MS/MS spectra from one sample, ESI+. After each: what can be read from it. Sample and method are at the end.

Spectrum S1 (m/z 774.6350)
(184.0712,999);
(185.0796,139) "C9H13O4+";
(723.9326,117);
(446.9612,113);
(633.5919,111) "C38H82O4P+";
(160.1084,108);
(569.1443,106);
(360.9613,102);
(728.3949,102);
(130.0607,100);
(247.1221,100);
(217.1177,99);
(591.5653,99) "C39H75O3+";
(545.9760,97);
(164.0054,95);
(534.1726,95);
(737.8681,91);
(299.1253,90)
ID: Lipid: PC O-36:1 (C44H88NO7P, [M+H]+). Sum composition; the individual chains are not resolved. tR 5.3 min.

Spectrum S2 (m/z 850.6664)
(184.0723,999);
(185.0746,180);
(204.0824,129);
(168.0679,106);
(591.5315,71) "C38H71O4+";
(200.1206,61);
(848.6379,58);
(850.6671,58) "C50H93NO7P+ precursor";
(126.0545,57) "C6H8NO2+";
(186.0723,57);
(124.9977,56);
(362.1671,55);
(366.1473,54);
(328.1985,53);
(331.3065,53);
(387.2845,53);
(506.3930,53) "C27H57NO5P+";
(692.4684,53)
ID: [M+H]+ of PC O-42:5, C50H92NO7P (rule-based lipid annotation). Only the total of carbons and double bonds is known. tR 7.5 min.

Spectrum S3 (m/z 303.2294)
(121.1018,999) "C9H13+";
(147.1159,473) "C11H15+";
(109.1017,444) "C8H13+";
(149.1311,419) "C11H17+";
(173.1321,400) "C13H17+";
(123.1156,369) "C9H15+";
(105.0693,334) "C8H9+";
(187.1492,334);
(119.0859,327) "C9H11+";
(107.0856,314) "C8H11+";
(161.1313,294) "C12H17+";
(163.1482,293) "C12H19+";
(95.0869,266);
(135.1172,255) "C10H15+";
(159.1155,210) "C12H15+";
(175.1433,209);
(137.1290,205);
(131.0845,200) "C10H11+"
ID: The ion is C20H31O2+. tR 7.8 min.
Structure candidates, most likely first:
- C=CC1(C)C=C2CCC3C(C)(C(=O)O)CCCC3(C)C2CC1 as [M+H]+: 0.07
- 3Beta-Hydroxycopalic Acid, C=C1CCC2C(C)(C)C(O)CCC2(C)C1CCC(C)=CC(=O)O as [M+H-H2O]+: 0.05
- other: 0.88

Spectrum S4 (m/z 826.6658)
(184.0722,999);
(185.0726,174);
(159.0939,138);
(498.1602,136);
(826.6725,133) "C48H93NO7P+ precursor";
(453.9737,129);
(380.2090,127) "C21H33O4P+•";
(415.1294,123);
(103.1232,121);
(749.3716,118);
(163.0599,108);
(211.1402,108);
(373.1486,102);
(267.1501,99);
(137.1393,93);
(383.2190,89);
(566.5819,87) "C37H76NO2+";
(717.3107,87)
ID: [M+H]+ of PC O-40:3, C48H92NO7P (rule-based lipid annotation). Sum composition; the individual chains are not resolved. tR 5.4 min.

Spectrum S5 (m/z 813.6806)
(184.0719,999);
(185.0742,209);
(337.2710,113) "C21H37O3+";
(207.9956,61);
(341.3062,54);
(474.3719,53) "C26H53NO4P+";
(340.2567,45);
(169.0745,44) "C11H9N2+";
(338.2886,43);
(175.1508,40);
(337.1081,40);
(367.0830,40);
(453.2793,40);
(475.3942,40);
(347.9081,38);
(716.3525,38);
(340.2970,37);
(498.2577,37)
ID: Fragments are those of a sphingomyelin. Mass fits SM 42:2;O2, C47H93N2O6P, as [M+H]+. tR 6.3 min.

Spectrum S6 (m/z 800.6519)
(184.0713,999);
(145.0559,155);
(569.3108,155);
(189.0137,148);
(524.0082,145);
(136.0775,141);
(213.1699,141);
(574.7166,141);
(116.0678,138);
(157.0595,134);
(120.0810,131) "C8H10N+";
(738.5978,131);
(370.0599,129);
(361.1353,127);
(337.2748,124);
(627.7963,122);
(599.3271,117);
(413.2563,115)
ID: ether phosphatidylcholine; PC O-38:2; C46H90NO7P; [M+H]+. Only the total of carbons and double bonds is known. tR 5.4 min.

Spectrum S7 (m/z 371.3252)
(268.2618,999) "C17H34NO+";
(269.2665,210);
(324.3207,126);
(159.1215,84);
(194.1950,82);
(109.1040,79);
(128.9907,79);
(149.0631,79);
(294.0042,79);
(327.2070,79);
(326.2640,78);
(287.0177,71);
(264.2694,69) "C18H34N+";
(280.2916,69);
(302.7430,69);
(249.1609,68);
(301.1368,66);
(119.0876,63)
ID: The ion is C21H43N2O3+. tR 6.1 min.

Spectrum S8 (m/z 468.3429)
(294.3137,999) "C20H40N+";
(295.3167,279);
(312.3246,130) "C20H42NO+";
(392.2910,98) "C20H43NO4P+ (C3H8O2 lost)";
(184.0717,95);
(155.0070,88);
(142.0251,75) "C2H9NO4P+";
(98.9829,57) "H4O4P+";
(111.1189,55);
(448.3171,54);
(124.9989,47) "C2H6O4P+";
(177.1111,43);
(253.1968,41);
(140.0717,40);
(173.0970,39);
(175.1561,37);
(394.1889,36);
(253.0776,33)
ID: Ion C23H51NO6P+, likely [M+H]+ of C23H50NO6P; structure open. tR 7.2 min.

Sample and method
Organism: Homo sapiens
Instrument: maXis
This injection: clinical group: cystic fibrosis; material: cystic fibrosis sputum; dose: pH 8.5; treatment: culture in medium at set pH
Dataset: WinCF pH Experiment Dec 2015
Accession: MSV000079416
